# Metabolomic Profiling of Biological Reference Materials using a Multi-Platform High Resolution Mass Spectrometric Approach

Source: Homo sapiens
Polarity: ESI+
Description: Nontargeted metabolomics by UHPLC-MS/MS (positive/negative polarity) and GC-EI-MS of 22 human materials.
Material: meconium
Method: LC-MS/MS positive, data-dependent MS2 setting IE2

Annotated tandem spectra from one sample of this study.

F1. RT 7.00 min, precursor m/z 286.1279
60.0810 : 85 C3H10N+
85.0283 : 563 C4H5O2+
125.0231 : 220 C6H5O3+
143.0337 : 36 C6H7O4+
144.1017 : 41 C7H14NO2+
209.0441 : 685 C10H9O5+
227.0546 : 304 C10H11O6+
286.1279 : 999 C13H20NO6+ (precursor)
Annotation: The ion is C13H20NO6+. Confidence 0.99.

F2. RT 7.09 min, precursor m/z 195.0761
70.0649 : 24
125.0708 : 713 C6H9N2O+
136.0390 : 19
153.0657 : 248 C7H9N2O2+
171.0763 : 21
195.0762 : 999 C9H11N2O3+ (precursor)
Annotation: The ion is C9H11N2O3+. May be an in-source fragment. Confidence 1.00.

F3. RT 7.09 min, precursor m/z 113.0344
67.0542 : 8
70.0288 : 271 C3H4NO+
71.0491 : 6
71.9293 : 7
71.9402 : 30
89.9507 : 7
95.0239 : 20 C4H3N2O+
96.0079 : 158 C4H2NO2+
113.0344 : 999 C4H5N2O2+ (precursor)
Annotation: Uracil, C4H4N2O2, [M+H]+, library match (level 2). SMILES c1c[nH]c(=O)[nH]c1=O

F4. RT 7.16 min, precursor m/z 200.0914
55.0181 : 46 C3H3O+
84.0807 : 319 C5H10N+
85.0647 : 131 C5H9O+
112.0756 : 25
126.0912 : 288 C7H12NO+
144.1018 : 751 C7H14NO2+
154.0860 : 43 C8H12NO2+
172.0966 : 999 C8H14NO3+
182.0814 : 43 C9H12NO3+
200.0914 : 356 C9H14NO4+ (precursor)
Annotation: The ion is C9H14NO4+. Confidence 0.99.
Candidates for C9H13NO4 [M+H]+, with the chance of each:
- 1-(2-oxopropanoyl)piperidine-2-carboxylic acid, CC(=O)C(=O)N1CCCCC1C(=O)O, p=16%
- something else, p=84%

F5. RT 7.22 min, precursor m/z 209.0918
70.0651 : 999 C4H8N+
84.0442 : 221 C4H6NO+
167.0331 : 44
181.0969 : 884 C9H13N2O2+
209.0919 : 932 C10H13N2O3+ (precursor)
Annotation: The ion is C10H13N2O3+. Likely class: Carboxylic acids and derivatives. Confidence 1.00.
Candidates, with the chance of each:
- 1,7-diazatricyclo[7.3.0.03,7]dodecane-2,6,8-trione, O=C1C2CCC(=O)N2C(=O)C2CCCN12 as [M+H]+, p=21%
- Cyclo(Pro-Glu), O=C(O)CCC1NC(=O)C2CCCN2C1=O as [M+H-H2O]+, p=10%
- PyroGlu-Pro, O=C1CCC(C(=O)N2CCCC2C(=O)O)N1 as [M+H-H2O]+, p=6%
- something else, p=63%

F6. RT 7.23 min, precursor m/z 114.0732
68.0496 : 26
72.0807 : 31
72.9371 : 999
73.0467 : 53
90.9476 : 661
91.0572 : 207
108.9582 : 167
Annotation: Unknown.

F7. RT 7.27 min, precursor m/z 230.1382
85.0283 : 701 C4H5O2+
112.0755 : 552 C6H10NO+
130.0862 : 594 C6H12NO2+
170.0598 : 999
184.0755 : 468
194.0810 : 365
202.0860 : 410
212.0702 : 359
212.0914 : 689
230.1382 : 744 C11H20NO4+ (precursor)
Annotation: acylcarnitine; CAR 4:1; C11H19NO4; [M+H]+. The chain is known only by its carbons and double bonds.

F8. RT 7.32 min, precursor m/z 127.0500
54.0340 : 8 C3H4N+
56.0497 : 12 C3H6N+
67.9350 : 8
82.0286 : 17 C4H4NO+
84.0443 : 70 C4H6NO+
99.0441 : 10
109.0285 : 11
109.0396 : 56 C5H5N2O+
110.0235 : 230 C5H4NO2+
127.0500 : 999 C5H7N2O2+ (precursor)
Annotation: Putatively Thymine (C5H6N2O2, [M+H]+): Cc1cnc(O)nc1O

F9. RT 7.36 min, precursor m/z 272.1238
91.0541 : 33
100.0391 : 22
127.0864 : 156 C6H11N2O+
154.0861 : 21
155.0813 : 100 C7H11N2O2+
197.0918 : 999 C9H13N2O3+
Annotation: Likely formula C11H17N3O5 ([M+H]+, ion C11H18N3O5+). Confidence 0.96.

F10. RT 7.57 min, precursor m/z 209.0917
70.0651 : 999 C4H8N+
84.0443 : 219 C4H6NO+
181.0969 : 773 C9H13N2O2+
209.0918 : 926 C10H13N2O3+ (precursor)
Annotation: The ion is C10H13N2O3+. Confidence 1.00.
Candidates, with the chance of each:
- 1,7-diazatricyclo[7.3.0.03,7]dodecane-2,6,8-trione, O=C1C2CCC(=O)N2C(=O)C2CCCN12 as [M+H]+, p=21%
- Cyclo(Pro-Glu), O=C(O)CCC1NC(=O)C2CCCN2C1=O as [M+H-H2O]+, p=10%
- PyroGlu-Pro, O=C1CCC(C(=O)N2CCCC2C(=O)O)N1 as [M+H-H2O]+, p=6%
- something else, p=63%

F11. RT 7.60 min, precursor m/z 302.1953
60.0809 : 82 C3H10N+
70.0651 : 110 C4H8N+
72.0808 : 346 C4H10N+
85.0283 : 363 C4H5O2+
118.0860 : 117 C5H12NO2+
185.0555 : 287
215.0389 : 119
225.1116 : 267 C12H17O4+
239.0478 : 243
302.1951 : 999 C15H28NO5+ (precursor)
Annotation: [M+H]+ of CAR 8:1;O, C15H27NO5 (rule-based lipid annotation). Only the carbons, unsaturation and extra oxygens of the chain are known.

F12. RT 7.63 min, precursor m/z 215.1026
72.0807 : 62 C4H10N+
74.0965 : 49 C4H12N+
85.0283 : 25
127.0865 : 420 C6H11N2O+
155.0812 : 195 C7H11N2O2+
187.1074 : 35
187.1442 : 24
197.0919 : 999 C9H13N2O3+
215.1036 : 90 C9H15N2O4+ (precursor)
Annotation: Likely formula C9H14N2O4 ([M+H]+, ion C9H15N2O4+). Confidence 0.97.
Candidates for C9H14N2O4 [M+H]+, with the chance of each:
- Cairomycin A, CC(C)C1NC(=O)C(CC(=O)O)NC1=O, p=10%
- something else, p=90%

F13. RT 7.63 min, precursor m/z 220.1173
72.0443 : 53 C3H6NO+
90.0549 : 999 C3H8NO2+
103.0754 : 69 C5H11O2+ (*C(O)C(C)(C)CO)
116.0341 : 150 C4H6NO3+ (*C(=O)NCCC(=O)O)
124.0754 : 67 C7H10NO+
142.0859 : 45 C7H12NO2+
174.1122 : 43 C8H16NO3+
184.0967 : 305 C9H14NO3+
202.1071 : 474 C9H16NO4+
220.1174 : 679 C9H18NO5+ (precursor)
Annotation: C9H17NO5, seen as [M+H]+. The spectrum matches pantothenic acid, CC(C)(CO)C(O)C(=O)NCCC(=O)O (MSI level 2). Regioisomers cannot be ruled out by MS2.

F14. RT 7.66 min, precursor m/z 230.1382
60.0810 : 109 C3H10N+
69.0334 : 72 C4H5O+
85.0283 : 999 C4H5O2+
137.0596 : 66 C8H9O2+
144.1016 : 26
171.0649 : 386 C8H11O4+
184.0423 : 36
184.0962 : 38
185.0264 : 95
230.1381 : 665 C11H20NO4+ (precursor)
Annotation: [M+H]+ of CAR 4:1, C11H19NO4 (rule-based lipid annotation). The chain is known only by its carbons and double bonds.

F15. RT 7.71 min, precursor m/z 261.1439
72.0808 : 40
84.0442 : 164 C4H6NO+
86.0963 : 164 C5H12N+
102.0547 : 75 C4H8NO2+
129.0656 : 83 C5H9N2O2+
132.1017 : 323 C6H14NO2+
162.0760 : 91 C6H12NO4+
197.1282 : 999 C10H17N2O2+
225.1234 : 42 C11H17N2O3+
243.1334 : 515 C11H19N2O4+
Annotation: Likely formula C11H20N2O5 ([M+H]+, ion C11H21N2O5+). Confidence 0.96.
Candidates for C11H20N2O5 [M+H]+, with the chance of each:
- Glu-Leu, CC(C)CC(NC(=O)C(N)CCC(=O)O)C(=O)O, p=34%
- glutamylisoleucine, CCC(C)C(NC(=O)C(N)CCC(=O)O)C(=O)O, p=5%
- something else, p=61%

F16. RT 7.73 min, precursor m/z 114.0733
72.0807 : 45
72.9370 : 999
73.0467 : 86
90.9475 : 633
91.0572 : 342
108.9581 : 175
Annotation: Not annotated.

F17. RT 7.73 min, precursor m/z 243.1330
72.0444 : 221 C3H6NO+
84.0443 : 347 C4H6NO+
86.0963 : 455 C5H12N+
129.0658 : 219 C5H9N2O2+
132.1017 : 449 C6H14NO2+
142.0249 : 179 C6H6O4+•
193.1380 : 103
197.1282 : 999 C10H17N2O2+
198.0581 : 102
243.1356 : 194 C11H19N2O4+ (precursor)
Annotation: The ion is C11H19N2O4+. Confidence 0.97. May be an in-source fragment of F15.

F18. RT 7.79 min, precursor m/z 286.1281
100.0392 : 77 C4H6NO2+
121.0647 : 211 C8H9O+
125.0233 : 254 C6H5O3+
138.0914 : 85 C8H12NO+
150.0910 : 94 C9H12NO+
151.0753 : 79 C9H11O2+
156.1017 : 432 C8H14NO2+
168.1017 : 999 C9H14NO2+
268.1168 : 88 C13H18NO5+
286.1290 : 105 C13H20NO6+ (precursor)
Annotation: The ion is C13H20NO6+. Confidence 0.98.

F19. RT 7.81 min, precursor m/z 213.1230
70.0651 : 192 C4H8N+
84.0443 : 401 C4H6NO+
102.0551 : 116 C4H8NO2+
135.0914 : 122 C8H11N2+
167.0816 : 127 C8H11N2O2+
177.1020 : 229 C10H13N2O+
185.1031 : 64
195.0771 : 90
195.1126 : 223 C10H15N2O2+
213.1232 : 999 C10H17N2O3+ (precursor)
Annotation: The ion is C10H17N2O3+. Confidence 0.91.

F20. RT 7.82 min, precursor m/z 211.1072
55.0544 : 32
72.0807 : 870 C4H10N+
84.0443 : 473 C4H6NO+
138.0913 : 106 C8H12NO+
155.1178 : 110 C8H15N2O+
183.0594 : 71
183.0886 : 115 C9H13NO3+•
183.1126 : 999 C9H15N2O2+
193.1219 : 25
211.1077 : 68 C10H15N2O3+ (precursor)
Annotation: The ion is C10H15N2O3+. Likely class: Carboxylic acids and derivatives. Confidence 1.00.

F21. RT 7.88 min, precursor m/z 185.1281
98.0598 : 33
100.0755 : 69 C5H10NO+
125.1072 : 341 C7H13N2+
126.0911 : 999 C7H12NO+
143.1177 : 220 C7H15N2O+
185.1283 : 512 C9H17N2O2+ (precursor)
Annotation: The ion is C9H17N2O2+. Confidence 1.00.

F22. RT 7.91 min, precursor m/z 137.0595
67.0543 : 200 C5H7+
79.0541 : 314 C6H7+
81.0334 : 548 C5H5O+
81.0697 : 999 C6H9+
91.0540 : 345 C7H7+
95.0489 : 170 C6H7O+
95.0854 : 738
109.0647 : 389 C7H9O+
119.0490 : 111 C8H7O+
137.0595 : 840 C8H9O2+ (precursor)
Annotation: The ion is C8H9O2+. May be an in-source fragment. Confidence 1.00.

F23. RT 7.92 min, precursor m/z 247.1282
70.0287 : 282 C3H4NO+
74.0234 : 82 C2H4NO2+
86.0962 : 686 C5H12N+
132.1017 : 519 C6H14NO2+
155.1174 : 72 C8H15N2O+
201.0043 : 69
201.1230 : 999 C9H17N2O3+
229.0959 : 85
229.1187 : 62 C10H17N2O4+
247.1287 : 362 C10H19N2O5+ (precursor)
Annotation: Likely formula C10H18N2O5 ([M+H]+, ion C10H19N2O5+). Confidence 0.99.
Candidates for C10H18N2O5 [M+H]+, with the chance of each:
- beta-Aspartylleucine, CC(C)CC(NC(=O)CC(N)C(=O)O)C(=O)O, p=43%
- Asp-Ile, CCC(C)C(NC(=O)C(N)CC(=O)O)C(=O)O, p=3%
- something else, p=54%

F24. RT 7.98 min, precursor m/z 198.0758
70.0651 : 53 C4H8N+
76.0392 : 178 C2H6NO2+
81.0698 : 64 C6H9+
95.0854 : 219 C7H11+
123.0802 : 53 C8H11O+
124.0755 : 48 C7H10NO+
152.0704 : 52 C8H10NO2+
152.1066 : 104
170.0808 : 84 C8H12NO3+
198.0757 : 999 C9H12NO4+ (precursor)
Annotation: The ion is C9H12NO4+. Confidence 0.99.

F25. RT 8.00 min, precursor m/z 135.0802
55.0181 : 107 C3H3O+
79.0541 : 299 C6H7+
91.0543 : 62 C7H7+
93.0698 : 120 C7H9+
95.0490 : 66 C6H7O+
97.0076 : 64
107.0489 : 487 C7H7O+
107.0853 : 197 C8H11+
117.0699 : 73 C9H9+
135.0802 : 999 C9H11O+ (precursor)
Annotation: The ion is C9H11O+. Confidence 1.00.

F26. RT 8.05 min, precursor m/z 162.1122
60.0810 : 137 C3H10N+
74.0059 : 27
85.0283 : 26 C4H5O2+
102.0912 : 33 C5H12NO+
103.0390 : 119 C4H7O3+
116.0164 : 106
120.0113 : 23
120.0441 : 27
120.9952 : 79
162.1122 : 999 C7H16NO3+ (precursor)
Annotation: The ion is C7H16NO3+. Confidence 1.00.

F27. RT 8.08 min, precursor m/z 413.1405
120.0653 : 150 C4H10NO3+
136.0616 : 579 C5H6N5+
162.0408 : 518 C6H4N5O+
268.1034 : 54 C10H14N5O4+
281.0986 : 999 C10H13N6O4+
Annotation: Tentative: N6-Threonylcarbamoyladenosine (C15H20N6O8, [M+H]+), CC(O)C(NC(=O)Nc1ncnc2c1ncn2C1OC(CO)C(O)C1O)C(=O)O, or a close isomer.

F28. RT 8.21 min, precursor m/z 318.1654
86.0963 : 419 C5H12N+
88.0392 : 107 C3H6NO2+
132.1019 : 423 C6H14NO2+
141.0655 : 115 C6H9N2O2+
151.0748 : 99 C9H11O2+
159.0762 : 999 C6H11N2O3+
187.0712 : 581 C7H11N2O4+
189.1232 : 108 C8H17N2O3+
203.1386 : 113 C9H19N2O3+
254.0840 : 310
Annotation: Likely formula C13H23N3O6 ([M+H]+, ion C13H24N3O6+). Confidence 0.92.
Candidates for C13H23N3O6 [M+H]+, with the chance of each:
- Asp-Ala-Leu, CC(C)CC(NC(=O)C(C)NC(=O)C(N)CC(=O)O)C(=O)O, p=17%
- Asp-Ala-Ile, CCC(C)C(NC(=O)C(C)NC(=O)C(N)CC(=O)O)C(=O)O, p=11%
- something else, p=72%

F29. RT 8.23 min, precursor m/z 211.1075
72.0807 : 999 C4H10N+
84.0443 : 446 C4H6NO+
85.0394 : 34
113.1071 : 36
138.0912 : 102 C8H12NO+
141.1021 : 341 C7H13N2O+
155.1177 : 122 C8H15N2O+
169.0972 : 49 C8H13N2O2+
183.1126 : 975 C9H15N2O2+
211.1081 : 212 C10H15N2O3+ (precursor)
Annotation: The ion is C10H15N2O3+. Confidence 1.00.

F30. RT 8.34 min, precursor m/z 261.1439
84.0443 : 189 C4H6NO+
86.0963 : 834 C5H12N+
130.0497 : 164 C5H8NO3+
132.1018 : 999 C6H14NO2+
198.1123 : 205 C10H16NO3+
215.1405 : 21
243.0523 : 30
243.1359 : 37
244.1176 : 221 C11H18NO5+
261.1462 : 320 C11H21N2O5+ (precursor)
Annotation: gamma-Glutamylleucine, C11H20N2O5, [M+H]+, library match (level 2). SMILES O=C(O)C(N)CCC(=O)NC(CC(C)C)C(=O)O A positional isomer or stereoisomer could give the same spectrum.

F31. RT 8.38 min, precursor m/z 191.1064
91.0541 : 41 C7H7+
117.0695 : 42 C9H9+
131.0854 : 578 C10H11+
133.0645 : 40 C9H9O+
145.1010 : 235 C11H13+
149.0960 : 58 C10H13O+
163.1117 : 63 C11H15O+
167.9769 : 67
173.0960 : 183 C12H13O+
191.1061 : 999 C12H15O2+ (precursor)
Annotation: The ion is C12H15O2+. May be an in-source fragment. Confidence 1.00.

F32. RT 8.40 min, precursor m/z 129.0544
55.0545 : 673 C4H7+
55.9346 : 642
69.0335 : 999 C4H5O+
83.0491 : 475 C5H7O+
84.0445 : 168
88.9686 : 111
101.0600 : 110 C5H9O2+
111.0440 : 280 C6H7O2+
115.0704 : 110
129.0564 : 337
Annotation: The ion is C6H9O3+. Confidence 1.00.
Candidates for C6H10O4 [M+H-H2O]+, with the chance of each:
- Isosorbide, OC1COC2C(O)COC12, p=18%
- Glucal, OCC1OC=CC(O)C1O, p=6%
- something else, p=76%

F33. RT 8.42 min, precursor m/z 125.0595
55.0181 : 149 C3H3O+
55.0545 : 64 C4H7+
79.0542 : 540 C6H7+
81.0698 : 175 C6H9+
83.0490 : 151 C5H7O+
95.0490 : 82 C6H7O+
97.0647 : 235 C6H9O+
107.0490 : 87 C7H7O+
107.0853 : 79
125.0596 : 999 C7H9O2+ (precursor)
Annotation: The ion is C7H9O2+. Confidence 1.00.

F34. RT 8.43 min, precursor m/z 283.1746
89.0596 : 999 C4H9O2+ (*CCOCCO)
107.0703 : 28
133.0858 : 537 C6H13O3+ (*CCOCCOCCO)
177.1120 : 114 C8H17O4+ (*CCOCCOCCOCCO)
195.1227 : 26 C8H19O5+ (*OCCOCCOCCOCCO)
239.1487 : 29 C10H23O6+
283.1740 : 130 C12H27O7+ (precursor)
Annotation: [M+H]+, C12H26O7, OCCOCCOCCOCCOCCOCCO, Hexaethylene glycol [level 2]

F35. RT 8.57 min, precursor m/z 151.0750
79.0543 : 194 C6H7+
81.0698 : 430 C6H9+
91.0541 : 284 C7H7+
93.0698 : 206 C7H9+
95.0854 : 275 C7H11+
105.0698 : 999 C8H9+
109.0646 : 565 C7H9O+
123.0801 : 371 C8H11O+
133.0646 : 235 C9H9O+
151.0751 : 665 C9H11O2+ (precursor)
Annotation: The ion is C9H11O2+. Confidence 1.00.

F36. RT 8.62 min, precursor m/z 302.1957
60.0810 : 58 C3H10N+
81.0698 : 132 C6H9+
85.0283 : 395 C4H5O2+
95.0854 : 163 C7H11+
123.0802 : 145 C8H11O+
141.0908 : 177 C8H13O2+
181.1219 : 37 C11H17O2+
225.1117 : 154 C12H17O4+
243.1224 : 155 C12H19O5+
302.1955 : 999 C15H28NO5+ (precursor)
Annotation: acylcarnitine; CAR 8:1;O; C15H27NO5; [M+H]+. Only the carbons, unsaturation and extra oxygens of the chain are known.

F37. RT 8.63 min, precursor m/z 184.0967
60.0809 : 46 C3H10N+
85.0282 : 43 C4H5O2+
120.0803 : 43 C8H10N+
123.0803 : 68 C8H11O+
124.0757 : 304 C7H10NO+
138.0914 : 339 C8H12NO+
141.9777 : 67
148.0754 : 56 C9H10NO+
166.0858 : 594 C9H12NO2+
184.0968 : 999 C9H14NO3+ (precursor)
Annotation: The ion is C9H14NO3+. Confidence 1.00.

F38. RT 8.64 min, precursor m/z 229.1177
70.0650 : 70 C4H8N+
72.0808 : 178 C4H10N+
86.0964 : 61 C5H12N+
113.0344 : 98 C4H5N2O2+
130.0861 : 698 C6H12NO2+
141.1019 : 232 C7H13N2O+
169.0970 : 386 C8H13N2O2+
183.1139 : 55
211.1075 : 999 C10H15N2O3+
229.1206 : 142 C10H17N2O4+ (precursor)
Annotation: Likely formula C10H16N2O4 ([M+H]+, ion C10H17N2O4+). Confidence 0.94.
Candidates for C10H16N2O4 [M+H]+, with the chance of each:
- CC(C)CC1NC(=O)C(CC(=O)O)NC1=O, p=20%
- 2-(5-butan-2-yl-3,6-dioxopiperazin-2-yl)acetic acid, CCC(C)C1NC(=O)C(CC(=O)O)NC1=O (in silico), p=4%
- something else, p=76%
